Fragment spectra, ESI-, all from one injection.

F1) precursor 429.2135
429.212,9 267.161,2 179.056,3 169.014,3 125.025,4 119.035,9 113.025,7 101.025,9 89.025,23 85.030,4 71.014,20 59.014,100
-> Likely formula C21H34O9 ([M-H]-, ion C21H33O9-). (p = 0.74). Collision energy 27.5.
Peak assignments: 429.212 precursor; 125.025 C6H5O3-; 119.035 C4H7O4-; 113.025 C5H5O3-; 101.025 C4H5O3-; 89.025 C3H5O3-; 85.030 C4H5O2-; 71.014 C3H3O2-; 59.014 C2H3O2-

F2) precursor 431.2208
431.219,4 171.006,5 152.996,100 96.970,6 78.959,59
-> [M-H]- of LPA 18:3, C21H37O7P. (p = 0.97). Collision energy 27.5.
Peak assignments: 431.219 precursor; 171.006 C3H8O6P-; 152.996 C3H6O5P-; 96.970 H2O4P-; 78.959 O3P-

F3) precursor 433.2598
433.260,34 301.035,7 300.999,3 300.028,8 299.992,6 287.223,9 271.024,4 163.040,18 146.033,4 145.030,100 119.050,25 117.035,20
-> Likely formula C25H38O6 ([M-H]-, ion C25H37O6-). (p = 0.98). Collision energy 27.5.
Peak assignments: 433.260 precursor; 287.223 C16H31O4- loss of C9H6O2; 163.040 C9H7O3-; 145.030 C9H5O2-; 119.050 C8H7O-; 117.035 C8H5O-
Chance of each structure for C25H38O6 [M-H]-: O=C(O)CCCCCCCC(O)CCCCCCCOC(=O)C=Cc1ccc(O)cc1 (in silico) (4%); O=C(O)CCCCCCCCC(O)CCCCCCOC(=O)C=Cc1ccc(O)cc1 (in silico) (4%); O=C(O)CCCCCCCCC(CCCCCCO)OC(=O)C=Cc1ccc(O)cc1 (in silico) (3%); none of these (89%)

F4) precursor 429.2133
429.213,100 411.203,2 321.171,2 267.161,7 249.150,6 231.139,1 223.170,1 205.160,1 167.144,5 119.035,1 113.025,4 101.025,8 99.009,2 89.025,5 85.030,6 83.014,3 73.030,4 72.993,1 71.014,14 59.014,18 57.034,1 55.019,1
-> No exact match. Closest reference: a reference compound, CC(CCC1C(C(=O)O)=CC(=O)CC1(C)C)OC1OC(CO)C(O)C(O)C1O ([M-H]- 401.1817), shifted by +28.0313 (+C2H4). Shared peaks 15, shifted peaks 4. So [M-H]- of C21H34O9. Treat the relationship as a lead only. Collision energy 27.5.
Peak assignments: 429.213 precursor; 249.150 C15H21O3- loss of C6H12O6; 223.170 C14H23O2-; 205.160 C14H21O-; 119.035 C4H7O4-; 113.025 C5H5O3-; 101.025 C4H5O3-; 99.009 C4H3O3-; 89.025 C3H5O3-; 85.030 C4H5O2-; 83.014 C4H3O2-; 73.030 C3H5O2-; 72.993 C2HO3-; 71.014 C3H3O2-; 59.014 C2H3O2-; 57.034 C3H5O-; 55.019 C3H3O-

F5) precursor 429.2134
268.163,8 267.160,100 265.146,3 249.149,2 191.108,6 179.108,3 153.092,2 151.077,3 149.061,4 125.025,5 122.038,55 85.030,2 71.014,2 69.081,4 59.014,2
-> The ion is C21H33O9-. (p = 0.97). Collision energy 27.5.
Peak assignments: 267.160 C15H23O4- loss of C6H10O5; 191.108 C12H15O2-; 149.061 C9H9O2-; 125.025 C6H5O3-; 122.038 C7H6O2-•

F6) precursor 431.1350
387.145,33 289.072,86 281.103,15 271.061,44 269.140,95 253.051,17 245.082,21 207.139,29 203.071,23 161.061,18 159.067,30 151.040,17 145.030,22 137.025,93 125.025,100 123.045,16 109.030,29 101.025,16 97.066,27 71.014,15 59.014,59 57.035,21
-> Likely formula C22H24O9 ([M-H]-, ion C22H23O9-). (p = 0.99). Collision energy 27.5.
Peak assignments: 387.145 C21H23O7- loss of CO2; 289.072 C15H13O6- loss of C7H10O3; 281.103 C14H17O6- loss of C8H6O3; 271.061 C15H11O5- loss of C7H12O4; 253.051 C15H9O4- loss of C7H14O5; 245.082 C14H13O4- loss of C8H10O5; 203.071 C12H11O3-; 161.061 C10H9O2-; 159.067 C7H11O4-; 151.040 C8H7O3-; 145.030 C9H5O2-; 137.025 C7H5O3-; 125.025 C6H5O3-; 123.045 C7H7O2-; 109.030 C6H5O2-; 101.025 C4H5O3-; 97.066 C6H9O-; 71.014 C3H3O2-; 59.014 C2H3O2-; 57.035 C3H5O-
Chance of each structure for C22H24O9 [M-H]-: O=C(O)CCCCCC(=O)OC1Cc2c(O)cc(O)cc2OC1c1ccc(O)c(O)c1 (in silico) (13%); O=C(OC1Cc2c(O)cc(O)cc2OC1c1ccc(O)c(O)c1)C1(O)CCCCC1O (in silico) (4%); none of these (83%)

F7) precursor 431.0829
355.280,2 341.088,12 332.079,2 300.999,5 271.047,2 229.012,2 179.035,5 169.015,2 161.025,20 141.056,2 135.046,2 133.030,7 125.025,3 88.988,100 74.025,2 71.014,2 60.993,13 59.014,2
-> Level 4: C17H20O13 | [M-H]-. Collision energy 27.5.
Peak assignments: 341.088 C15H17O9- loss of C2H2O4; 179.035 C9H7O4-; 161.025 C9H5O3-; 133.030 C8H5O2-; 88.988 C2HO4-; 60.993 CHO3-

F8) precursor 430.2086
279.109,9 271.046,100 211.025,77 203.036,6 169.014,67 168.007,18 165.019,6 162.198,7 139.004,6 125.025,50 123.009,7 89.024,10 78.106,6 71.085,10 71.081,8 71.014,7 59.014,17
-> Level 4: C20H32NO9-. Collision energy 27.5.
Peak assignments: 279.109 C11H19O8- loss of C9H13NO; 271.046 C11H11O8- loss of C9H21NO; 211.025 C9H7O6-; 203.036 C11H7O4-; 169.014 C7H5O5-; 168.007 C7H4O5-•; 165.019 C8H5O4-; 125.025 C6H5O3-; 89.024 C3H5O3-; 71.014 C3H3O2-; 59.014 C2H3O2-

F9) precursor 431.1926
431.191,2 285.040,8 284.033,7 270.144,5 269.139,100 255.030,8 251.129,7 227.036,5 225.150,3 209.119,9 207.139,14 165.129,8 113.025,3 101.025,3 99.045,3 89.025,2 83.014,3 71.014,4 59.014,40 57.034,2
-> Likely formula C20H32O10 ([M-H]-, ion C20H31O10-). (p = 0.97). Collision energy 27.5.
Peak assignments: 431.191 precursor; 269.139 C14H21O5- loss of C6H10O5; 251.129 C14H19O4- loss of C6H12O6; 227.036 C13H7O4-; 209.119 C12H17O3-; 207.139 C13H19O2-; 165.129 C11H17O-; 71.014 C3H3O2-; 59.014 C2H3O2-

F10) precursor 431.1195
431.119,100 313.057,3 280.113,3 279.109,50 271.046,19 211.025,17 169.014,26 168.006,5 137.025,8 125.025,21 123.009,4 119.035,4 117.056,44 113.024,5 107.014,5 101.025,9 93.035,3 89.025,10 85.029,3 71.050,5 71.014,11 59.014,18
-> Likely formula C18H24O12 ([M-H]-, ion C18H23O12-). (p = 0.98). Collision energy 27.5.
Peak assignments: 431.119 precursor; 313.057 C13H13O9- loss of C5H10O3; 279.109 C11H19O8- loss of C7H4O4; 271.046 C11H11O8- loss of C7H12O4; 211.025 C9H7O6-; 169.014 C7H5O5-; 168.006 C7H4O5-•; 137.025 C7H5O3-; 125.025 C6H5O3-; 119.035 C4H7O4-; 117.056 C5H9O3-; 113.024 C5H5O3-; 101.025 C4H5O3-; 93.035 C6H5O-; 89.025 C3H5O3-; 85.029 C4H5O2-; 71.050 C4H7O-; 71.014 C3H3O2-; 59.014 C2H3O2-

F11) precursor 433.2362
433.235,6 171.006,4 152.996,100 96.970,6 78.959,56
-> Likely formula C21H39O7P ([M-H]-, ion C21H38O7P-). Class: Glycerophospholipids. (p = 1.00). Collision energy 27.5.
Peak assignments: 433.235 precursor; 152.996 C3H6O5P-; 96.970 H2O4P-; 78.959 O3P-

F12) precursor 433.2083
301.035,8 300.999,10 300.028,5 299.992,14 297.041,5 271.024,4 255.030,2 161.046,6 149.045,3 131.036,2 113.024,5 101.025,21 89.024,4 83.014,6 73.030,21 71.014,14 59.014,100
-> The ion is C20H33O10-. (p = 0.98). Collision energy 27.5.
Peak assignments: 161.046 C6H9O5-; 113.024 C5H5O3-; 101.025 C4H5O3-; 83.014 C4H3O2-; 73.030 C3H5O2-; 71.014 C3H3O2-; 59.014 C2H3O2-

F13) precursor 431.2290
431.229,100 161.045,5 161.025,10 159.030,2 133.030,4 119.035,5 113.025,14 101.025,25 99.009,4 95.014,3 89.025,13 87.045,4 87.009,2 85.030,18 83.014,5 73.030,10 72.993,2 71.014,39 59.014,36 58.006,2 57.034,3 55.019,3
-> Likely formula C21H36O9 ([M-H]-, ion C21H35O9-). (p = 0.97). Collision energy 27.5.
Peak assignments: 431.229 precursor; 161.045 C6H9O5-; 161.025 C9H5O3-; 159.030 C6H7O5-; 133.030 C8H5O2-; 119.035 C4H7O4-; 113.025 C5H5O3-; 101.025 C4H5O3-; 99.009 C4H3O3-; 95.014 C5H3O2-; 89.025 C3H5O3-; 87.045 C4H7O2-; 87.009 C3H3O3-; 85.030 C4H5O2-; 83.014 C4H3O2-; 73.030 C3H5O2-; 72.993 C2HO3-; 71.014 C3H3O2-; 59.014 C2H3O2-; 57.034 C3H5O-; 55.019 C3H3O-

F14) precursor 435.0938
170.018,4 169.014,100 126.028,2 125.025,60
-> Likely formula C20H20O11 ([M-H]-, ion C20H19O11-). (p = 0.96). Collision energy 27.5.
Peak assignments: 169.014 C7H5O5-; 125.025 C6H5O3-
Chance of each structure for C20H20O11 [M-H]-: O=C(OCC1OC(OC(=O)c2cc(O)c(O)c(O)c2)C(O)C(O)C1O)c1ccccc1 (in silico) (11%); O=C(OC1OC(CO)C(O)C(O)C1OC(=O)c1ccccc1)c1cc(O)c(O)c(O)c1 (in silico) (3%); none of these (86%)

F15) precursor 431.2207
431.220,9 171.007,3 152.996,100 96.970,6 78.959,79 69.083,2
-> [M-H]- of LPA 18:3, C21H37O7P. (p = 0.97). Collision energy 27.5.
Peak assignments: 431.220 precursor; 152.996 C3H6O5P-; 96.970 H2O4P-; 78.959 O3P-

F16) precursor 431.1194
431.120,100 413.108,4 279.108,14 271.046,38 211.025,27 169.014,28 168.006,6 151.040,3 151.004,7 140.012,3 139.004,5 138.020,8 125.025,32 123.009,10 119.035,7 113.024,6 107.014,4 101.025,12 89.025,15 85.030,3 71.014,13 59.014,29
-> Likely formula C18H24O12 ([M-H]-, ion C18H23O12-). (p = 1.00). Collision energy 27.5.
Peak assignments: 431.120 precursor; 413.108 C18H21O11- loss of H2O; 279.108 C11H19O8- loss of C7H4O4; 271.046 C11H11O8- loss of C7H12O4; 211.025 C9H7O6-; 169.014 C7H5O5-; 168.006 C7H4O5-•; 151.040 C8H7O3-; 125.025 C6H5O3-; 119.035 C4H7O4-; 113.024 C5H5O3-; 101.025 C4H5O3-; 89.025 C3H5O3-; 85.030 C4H5O2-; 71.014 C3H3O2-; 59.014 C2H3O2-

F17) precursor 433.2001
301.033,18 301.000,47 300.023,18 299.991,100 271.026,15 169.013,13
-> Unassigned. Collision energy 27.5.

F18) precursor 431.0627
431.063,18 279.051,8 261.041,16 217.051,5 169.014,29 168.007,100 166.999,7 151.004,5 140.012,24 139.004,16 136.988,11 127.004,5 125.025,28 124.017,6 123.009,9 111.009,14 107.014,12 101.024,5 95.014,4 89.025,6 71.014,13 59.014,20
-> Likely formula C20H16O11 ([M-H]-, ion C20H15O11-). (p = 0.95). Collision energy 27.5.
Peak assignments: 431.063 precursor; 279.051 C13H11O7- loss of C7H4O4; 261.041 C13H9O6- loss of C7H6O5; 217.051 C12H9O4-; 169.014 C7H5O5-; 168.007 C7H4O5-•; 140.012 C6H4O4-•; 127.004 C5H3O4-; 125.025 C6H5O3-; 111.009 C5H3O3-; 101.024 C4H5O3-; 89.025 C3H5O3-; 71.014 C3H3O2-; 59.014 C2H3O2-
Chance of each structure for C20H16O11 [M-H]-: O=C(OCc1ccc(COC(=O)c2cc(O)c(O)c(O)c2)o1)c1cc(O)c(O)c(O)c1 (in silico) (13%); none of these (87%)

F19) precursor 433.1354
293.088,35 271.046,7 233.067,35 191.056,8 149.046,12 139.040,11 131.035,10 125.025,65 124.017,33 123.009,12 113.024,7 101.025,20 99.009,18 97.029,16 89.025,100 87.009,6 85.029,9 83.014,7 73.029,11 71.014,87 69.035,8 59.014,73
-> Likely formula C18H26O12 ([M-H]-, ion C18H25O12-). (p = 1.00). Collision energy 27.5.
Peak assignments: 293.088 C11H17O9- loss of C7H8O3; 271.046 C11H11O8- loss of C7H14O4; 233.067 C9H13O7-; 191.056 C7H11O6-; 149.046 C5H9O5-; 139.040 C7H7O3-; 131.035 C5H7O4-; 125.025 C6H5O3-; 124.017 C6H4O3-•; 113.024 C5H5O3-; 101.025 C4H5O3-; 99.009 C4H3O3-; 97.029 C5H5O2-; 89.025 C3H5O3-; 87.009 C3H3O3-; 85.029 C4H5O2-; 83.014 C4H3O2-; 73.029 C3H5O2-; 71.014 C3H3O2-; 69.035 C4H5O-; 59.014 C2H3O2-

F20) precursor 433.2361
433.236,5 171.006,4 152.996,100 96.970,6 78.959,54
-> Likely formula C21H39O7P ([M-H]-, ion C21H38O7P-). Class: Glycerophospholipids. (p = 1.00). Collision energy 27.5.
Peak assignments: 433.236 precursor; 171.006 C3H8O6P-; 152.996 C3H6O5P-; 96.970 H2O4P-; 78.959 O3P-

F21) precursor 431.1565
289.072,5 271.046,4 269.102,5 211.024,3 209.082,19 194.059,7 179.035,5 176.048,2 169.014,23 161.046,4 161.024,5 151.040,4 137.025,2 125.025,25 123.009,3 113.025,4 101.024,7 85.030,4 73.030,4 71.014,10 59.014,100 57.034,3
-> The ion is C19H27O11-. (p = 0.98). Collision energy 27.5.
Peak assignments: 209.082 C11H13O4-; 179.035 C9H7O4-; 169.014 C7H5O5-; 161.024 C9H5O3-; 125.025 C6H5O3-; 113.025 C5H5O3-; 101.024 C4H5O3-; 85.030 C4H5O2-; 73.030 C3H5O2-; 71.014 C3H3O2-; 59.014 C2H3O2-

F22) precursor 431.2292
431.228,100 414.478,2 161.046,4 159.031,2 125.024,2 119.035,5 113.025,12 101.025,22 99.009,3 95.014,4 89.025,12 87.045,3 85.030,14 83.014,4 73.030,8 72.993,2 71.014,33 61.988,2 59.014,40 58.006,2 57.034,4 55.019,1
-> Likely formula C21H36O9 ([M-H]-, ion C21H35O9-). (p = 0.97). Collision energy 27.5.
Peak assignments: 431.228 precursor; 161.046 C6H9O5-; 159.031 C6H7O5-; 125.024 C6H5O3-; 119.035 C4H7O4-; 113.025 C5H5O3-; 101.025 C4H5O3-; 99.009 C4H3O3-; 95.014 C5H3O2-; 89.025 C3H5O3-; 87.045 C4H7O2-; 85.030 C4H5O2-; 83.014 C4H3O2-; 73.030 C3H5O2-; 72.993 C2HO3-; 71.014 C3H3O2-; 59.014 C2H3O2-; 57.034 C3H5O-

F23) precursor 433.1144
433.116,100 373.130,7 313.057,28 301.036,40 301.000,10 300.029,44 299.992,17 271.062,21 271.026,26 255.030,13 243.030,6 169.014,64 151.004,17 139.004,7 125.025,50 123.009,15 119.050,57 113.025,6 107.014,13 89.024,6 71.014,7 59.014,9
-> Likely formula C21H22O10 ([M-H]-, ion C21H21O10-). (p = 0.99). Collision energy 27.5.
Peak assignments: 433.116 precursor; 313.057 C13H13O9- loss of C8H8O; 301.036 C15H9O7- loss of C6H12O3; 300.029 C15H8O7-•; 271.062 C15H11O5- loss of C6H10O5; 243.030 C13H7O5- loss of C8H14O5; 169.014 C7H5O5-; 125.025 C6H5O3-; 119.050 C8H7O-; 113.025 C5H5O3-; 89.024 C3H5O3-; 71.014 C3H3O2-; 59.014 C2H3O2-

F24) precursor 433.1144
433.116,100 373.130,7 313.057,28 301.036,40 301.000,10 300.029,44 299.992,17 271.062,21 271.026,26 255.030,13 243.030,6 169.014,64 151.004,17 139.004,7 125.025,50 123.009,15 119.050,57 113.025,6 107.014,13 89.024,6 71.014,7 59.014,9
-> Likely formula C21H22O10 ([M-H]-, ion C21H21O10-). (p = 0.99). Collision energy 27.5.
Peak assignments: 433.116 precursor; 313.057 C13H13O9- loss of C8H8O; 301.036 C15H9O7- loss of C6H12O3; 300.029 C15H8O7-•; 271.062 C15H11O5- loss of C6H10O5; 243.030 C13H7O5- loss of C8H14O5; 169.014 C7H5O5-; 125.025 C6H5O3-; 119.050 C8H7O-; 113.025 C5H5O3-; 89.024 C3H5O3-; 71.014 C3H3O2-; 59.014 C2H3O2-

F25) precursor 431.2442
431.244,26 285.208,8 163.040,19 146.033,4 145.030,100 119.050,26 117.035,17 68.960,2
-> Likely formula C25H36O6 ([M-H]-, ion C25H35O6-). (p = 0.98). Collision energy 27.5.
Peak assignments: 431.244 precursor; 285.208 C16H29O4- loss of C9H6O2; 163.040 C9H7O3-; 145.030 C9H5O2-; 119.050 C8H7O-; 117.035 C8H5O-

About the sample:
Study organism: Persicaria chinensis
Mass spectrometer: Q Exactive
Study: Reference metabolome of Persicaria chinensis, several tissues, redundant spectra removed
